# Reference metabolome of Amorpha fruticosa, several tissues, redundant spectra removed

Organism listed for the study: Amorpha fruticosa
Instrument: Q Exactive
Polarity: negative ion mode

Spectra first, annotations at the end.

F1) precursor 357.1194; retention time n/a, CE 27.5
153.0559	100 "C8H9O3-"
123.0454	78 "C7H7O2-"
154.0593	5
195.0666	4
124.0487	3
195.0509	3
59.0139	2
F2) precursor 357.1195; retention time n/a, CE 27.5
153.0559	100 "C8H9O3-"
123.0454	80 "C7H7O2-"
195.0510	23 "C6H11O7-"
75.0089	9 "C2H3O3-"
59.0139	7 "C2H3O2-"
135.0455	7 "C8H7O2-"
154.0594	6
71.0137	3
129.0195	3
124.0485	3
153.0214	2
357.1200	2 "precursor"
F3) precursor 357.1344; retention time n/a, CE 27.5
151.0402	100 "C8H7O3-"
136.0168	80 "C7H4O3-•"
357.1345	20 "precursor"
121.0297	10 "C7H5O2- (piece *c1ccc(O)c(OC)c1)"
152.0439	6
342.1112	5
122.0377	4
137.0211	3
F4) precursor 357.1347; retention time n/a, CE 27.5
285.0771	100 "C16H13O5-"
241.0872	52 "C15H13O3-"
213.0924	44 "C14H13O2-"
357.1350	18 "precursor"
122.0375	14 "C7H6O2-•"
286.0809	10
171.0818	8 "C12H11O-"
237.0924	7 "C16H13O2-"
239.0720	6 "C15H11O3-"
242.0904	6
59.0138	5 "C2H3O2-"
150.0323	4
214.0960	4
161.0249	3
91.0192	3
F5) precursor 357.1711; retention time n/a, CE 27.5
357.1708	100 "precursor"
313.1812	48 "C20H25O3-"
239.1079	37 "C16H15O2-"
225.0921	15 "C15H13O2-"
314.1846	7
295.1702	6 "C20H23O2-"
255.1393	4 "C17H19O2-"
240.1122	4
67.0189	2 "C4H3O-"
297.1504	2 "C19H21O3-"
237.0919	2
57.0345	1
313.1438	1
148.0538	1
226.0962	1
149.0609	1
F6) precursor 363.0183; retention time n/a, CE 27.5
283.0614	100 "C16H11O5-"
268.0378	76 "C15H8O5-•"
363.0183	17 "precursor"
284.0650	11
269.0412	9
211.0403	6 "C13H7O3-"
239.0348	5
59.0139	4 "C2H3O2-"
240.0428	4
184.0526	2
212.0460	2
F7) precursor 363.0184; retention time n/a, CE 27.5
283.0614	100 "C16H11O5-"
268.0378	97 "C15H8O5-•"
363.0184	20 "precursor"
284.0651	10
269.0412	9
211.0399	7 "C13H7O3-"
239.0344	6
240.0432	5
59.0139	4
184.0528	3
267.0301	2
224.0471	2
F8) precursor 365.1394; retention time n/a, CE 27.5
347.1290	100 "C22H19O4-"
365.1396	99 "precursor"
211.0766	47 "C14H11O2-"
223.0766	42 "C15H11O2-"
303.1393	22 "C21H19O2-"
329.1190	19 "C22H17O3-"
348.1320	17
265.1234	17 "C18H17O2-"
239.0715	16 "C15H11O3-"
263.0708	13 "C17H11O3-"
225.0919	13 "C15H13O2-"
169.0659	12 "C12H9O-"
95.0502	12 "C6H7O-"
277.1233	12 "C19H17O2-"
301.1233	11 "C21H17O2-"
303.1029	9 "C20H15O3-"
59.0139	9 "C2H3O2-"
251.0723	9 "C16H11O3-"
F9) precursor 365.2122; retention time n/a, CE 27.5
365.2121	100 "precursor"
225.0923	41 "C15H13O2-"
307.1707	41 "C21H23O2-"
135.0454	29 "C8H7O2-"
226.0990	17
107.0504	10 "C7H7O-"
237.0923	9 "C16H13O2-"
213.0922	8 "C14H13O2-"
347.2021	6 "C24H27O2-"
59.0139	6 "C2H3O2-"
308.1744	6
173.0607	4 "C11H9O2-"
238.0997	4
175.0766	4 "C11H11O2-"
135.0817	3 "C9H11O-"
149.0243	2 "C8H5O3-"
134.0375	2
69.9796	2
F10) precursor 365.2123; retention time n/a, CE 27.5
365.2121	100 "precursor"
135.0454	35 "C8H7O2-"
295.1705	25 "C20H23O2-"
226.0999	17 "C15H14O2-•"
225.0922	14 "C15H13O2-"
107.0504	11 "C7H7O-"
213.0923	10 "C14H13O2-"
296.1742	4
123.0818	3 "C8H11O-"
281.1546	3 "C19H21O2-"
171.0817	3 "C12H11O-"
212.0846	3
227.1063	3
122.0372	2
239.1076	2 "C16H15O2-"
136.0481	2
59.0139	1 "C2H3O2-"
149.0610	1 "C9H9O2-"
F11) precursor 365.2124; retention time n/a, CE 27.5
365.2123	100 "precursor"
239.1081	82 "C16H15O2-"
347.2017	54 "C24H27O2-"
225.0925	33 "C15H13O2-"
67.0190	26 "C4H3O-"
135.0455	12 "C8H7O2-"
227.1080	11 "C15H15O2-"
226.0996	9 "C15H14O2-•"
348.2056	9
148.0533	9 "C9H8O2-•"
237.0920	9 "C16H13O2-"
240.1116	8
59.0138	7 "C2H3O2-"
213.0925	6 "C14H13O2-"
107.0506	5 "C7H7O-"
263.1077	5 "C18H15O2-"
238.0995	5
345.1854	4
F12) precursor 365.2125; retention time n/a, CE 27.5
227.1079	100 "C15H15O2-"
347.2019	41 "C24H27O2-"
365.2121	40 "precursor"
136.0533	24 "C8H8O2-•"
228.1111	11
225.0924	11 "C15H13O2-"
135.0453	9 "C8H7O2-"
59.0139	8 "C2H3O2-"
347.2590	7
348.2055	6
237.0924	4 "C16H13O2-"
226.0988	4
239.1076	4
171.0818	3
213.0923	2
238.0983	2
F13) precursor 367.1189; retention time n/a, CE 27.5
337.0719	100 "C19H13O6-"
367.1187	74 "precursor"
352.0952	33 "C20H16O6-•"
338.0752	13
293.0821	13 "C18H13O4-"
309.0771	10 "C18H13O5-"
265.0869	7 "C17H13O3-"
135.0089	7
353.0987	5
281.0819	4 "C17H13O4-"
237.0921	4
239.0715	3
311.1290	3
339.1237	3
163.0039	3
157.0660	3
174.0684	2
59.0139	2
F14) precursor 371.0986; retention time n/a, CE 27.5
167.0351	100 "C8H7O4-"
121.0296	57 "C7H5O2-"
249.0616	41 "C9H13O8-"
371.0985	39 "precursor"
123.0454	33 "C7H7O2-"
177.0406	29 "C6H9O6-"
75.0088	29 "C2H3O3-"
195.0512	28 "C6H11O7-"
134.0375	24 "C8H6O2-•"
193.0504	20 "C10H9O4-"
59.0138	18 "C2H3O2-"
85.0297	16 "C4H5O2-"
71.0139	15 "C3H3O2-"
113.0245	13 "C5H5O3-"
99.0091	10 "C4H3O3-"
87.0089	8 "C3H3O3-"
129.0198	7 "C5H5O4-"
125.0243	7 "C6H5O3-"
F15) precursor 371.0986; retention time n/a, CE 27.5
193.0507	100 "C10H9O4-"
134.0376	85 "C8H6O2-•"
195.0511	58 "C6H11O7-"
129.0195	23 "C5H5O4-"
177.0406	23 "C6H9O6-"
75.0088	20 "C2H3O3-"
371.0980	17 "precursor"
85.0296	14 "C4H5O2-"
71.0138	11 "C3H3O2-"
99.0088	10 "C4H3O3-"
194.0537	9
117.0349	8 "C8H5O-"
149.0609	8 "C9H9O2-"
159.0303	7 "C6H7O5-"
59.0139	7 "C2H3O2-"
72.9931	6 "C2HO3-"
178.0280	6
57.0345	5 "C3H5O-"
F16) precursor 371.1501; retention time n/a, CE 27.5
237.0921	100 "C16H13O2-"
339.1239	96 "C20H19O5-"
295.1337	63 "C19H19O3-"
340.1275	16
251.1082	14 "C17H15O2-"
371.1486	13 "precursor"
309.1489	12
57.0346	11 "C3H5O-"
238.0959	11
280.1113	11 "C18H16O3-•"
286.0865	8
235.0775	7 "C16H11O2-"
296.1359	7
295.0986	6 "C18H15O4-"
265.0872	6 "C17H13O3-"
353.1395	6 "C21H21O5-"
161.0249	6 "C9H5O3-"
59.0139	5 "C2H3O2-"
F17) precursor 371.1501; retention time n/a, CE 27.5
147.0454	100 "C9H7O2-"
265.0871	91 "C17H13O3-"
135.0454	69 "C8H7O2-"
225.0924	68 "C15H13O2-"
371.1499	54 "precursor"
269.1181	49 "C17H17O3-"
227.1080	47 "C15H15O2-"
241.1234	40 "C16H17O2-"
251.1076	34 "C17H15O2-"
226.0988	24
309.1502	23 "C20H21O3-"
212.0849	21 "C14H12O2-•"
239.1081	20 "C16H15O2-"
145.0299	19 "C9H5O2-"
266.0943	19 "C17H14O3-•"
235.0606	19 "C12H11O5-"
221.0973	17 "C16H13O-"
250.0640	17 "C16H10O3-•"
F18) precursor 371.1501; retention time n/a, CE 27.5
371.1501	100 "precursor"
241.1236	65 "C16H17O2-"
226.1000	57 "C15H14O2-•"
135.0454	43 "C8H7O2-"
107.0505	14 "C7H7O-"
225.0923	8 "C15H13O2-"
242.1270	7
227.1033	6
327.1608	5 "C20H23O4-"
251.1075	3 "C17H15O2-"
85.0296	2
309.1498	2
59.0137	2
136.0493	2
F19) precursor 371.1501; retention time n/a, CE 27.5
151.0402	100 "C8H7O3-"
371.1501	81 "precursor"
242.0950	76 "C15H14O3-•"
123.0453	39 "C7H7O2-"
257.1186	17 "C16H17O3-"
356.1265	12 "C20H20O6-•"
243.0982	8
241.0876	7 "C15H13O3-"
152.0436	5
294.1266	4
195.0300	4
312.1376	4
265.0718	4
203.0720	4
251.1072	4
285.0772	3
121.0295	3
122.0382	3
F20) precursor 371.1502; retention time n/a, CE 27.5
251.1080	100 "C17H15O2-"
147.0454	85 "C9H7O2-"
265.0872	83 "C17H13O3-"
269.1185	68 "C17H17O3-"
235.0767	50 "C16H11O2-"
135.0454	43 "C8H7O2-"
226.1000	39 "C15H14O2-•"
225.0925	39 "C15H13O2-"
241.1237	38 "C16H17O2-"
313.1084	27 "C18H17O5-"
371.1508	24 "precursor"
223.0973	24 "C12H15O4-"
145.0296	23 "C9H5O2-"
236.0837	21 "C16H12O2-•"
266.0926	18
227.1081	18 "C15H15O2-"
291.1394	18 "C20H19O2-"
165.0558	17 "C9H9O3-"

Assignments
F1 (357.1194): C16H21O9-; most likely C16H22O9 as [M-H]-. No structure assigned. Class: Organooxygen compounds.
F2 (357.1195): C16H21O9-; most likely C16H22O9 as [M-H]-. No structure assigned. Class: Organooxygen compounds.
F3 (357.1344): [M-H]-, C20H22O6, COc1cc(C2OCC3C(c4ccc(O)c(OC)c4)OCC23)ccc1O, pinoresinol [level 2]. Belongs to Lignans, neolignans and related compounds / Furanoid lignans.
F4 (357.1347): C20H21O6-; most likely C20H22O6 as [M-H]-. No structure assigned.
F5 (357.1711): The ion is C21H25O5-. Class: Stilbenes.
F6 (363.0183): C16H11O8S-; most likely C16H12O8S as [M-H]-. No structure assigned.
F7 (363.0184): C16H11O8S-; most likely C16H12O8S as [M-H]-. No structure assigned.
F8 (365.1394): C22H21O5-; most likely C22H22O5 as [M-H]-. No structure assigned.
F9 (365.2122): C24H29O3-; most likely C24H30O3 as [M-H]-. No structure assigned. Class: Stilbenes.
Structure candidates for C24H30O3 [M-H]-, most likely first: 14% CC(=CCc1c(O)cc(O)cc1CCc1ccccc1)CC=CC(C)(C)O; 11% CC(=CCc1c(O)cc(CCc2ccccc2)cc1O)CC=CC(C)(C)O (in silico); 5% CC1=CC(c2c(O)cc(CCc3ccccc3)cc2O)C(C(C)(C)O)CC1; 70% other
F10 (365.2123): C24H29O3-; most likely C24H30O3 as [M-H]-. No structure assigned. Class: Stilbenes.
Structure candidates for C24H30O3 [M-H]-, most likely first: 13% C=C(C)C(O)CCC(C)=CCc1c(O)cc(CCc2ccccc2)cc1O (in silico); 87% other
F11 (365.2124): C24H29O3-; most likely C24H30O3 as [M-H]-. No structure assigned.
Structure candidates for C24H30O3 [M-H]-, most likely first: 9% CC(C)=CCCC(C)(O)C1Cc2c(O)cc(CCc3ccccc3)cc2O1 (in silico); 7% CC(C)=CCCC1(C)Oc2cc(O)cc(CCc3ccccc3)c2CC1O; 84% other
F12 (365.2125): C24H29O3-; most likely C24H30O3 as [M-H]-. No structure assigned. Class: Stilbenes.
Structure candidates for C24H30O3 [M-H]-, most likely first: 13% C=C(CCC=C(C)C)C(O)Cc1c(O)cc(CCc2ccccc2)cc1O (in silico); 4% CC(C)=CCCC1(C)Oc2cc(O)cc(CCc3ccccc3)c2CC1O; 4% C=C(CCC=C(C)C)C(O)Cc1c(O)cc(O)cc1CCc1ccccc1; 79% other
F13 (367.1189): The ion is C21H19O6-.
F14 (371.0986): C16H19O10-; most likely C16H20O10 as [M-H]-. No structure assigned.
Structure candidates for C16H20O10 [M-H]-, most likely first: 32% O=C(OCC(O)COC1OC(C(=O)O)C(O)C(O)C1O)c1ccccc1; 68% other
F15 (371.0986): The ion is C16H19O10-.
F16 (371.1501): C21H23O6-; most likely C21H24O6 as [M-H]-. No structure assigned.
F17 (371.1501): C21H23O6-; most likely C21H24O6 as [M-H]-. No structure assigned.
F18 (371.1501): C21H23O6-; most likely C21H24O6 as [M-H]-. No structure assigned.
F19 (371.1501): The ion is C21H23O6-.
F20 (371.1502): C21H23O6-; most likely C21H24O6 as [M-H]-. No structure assigned.
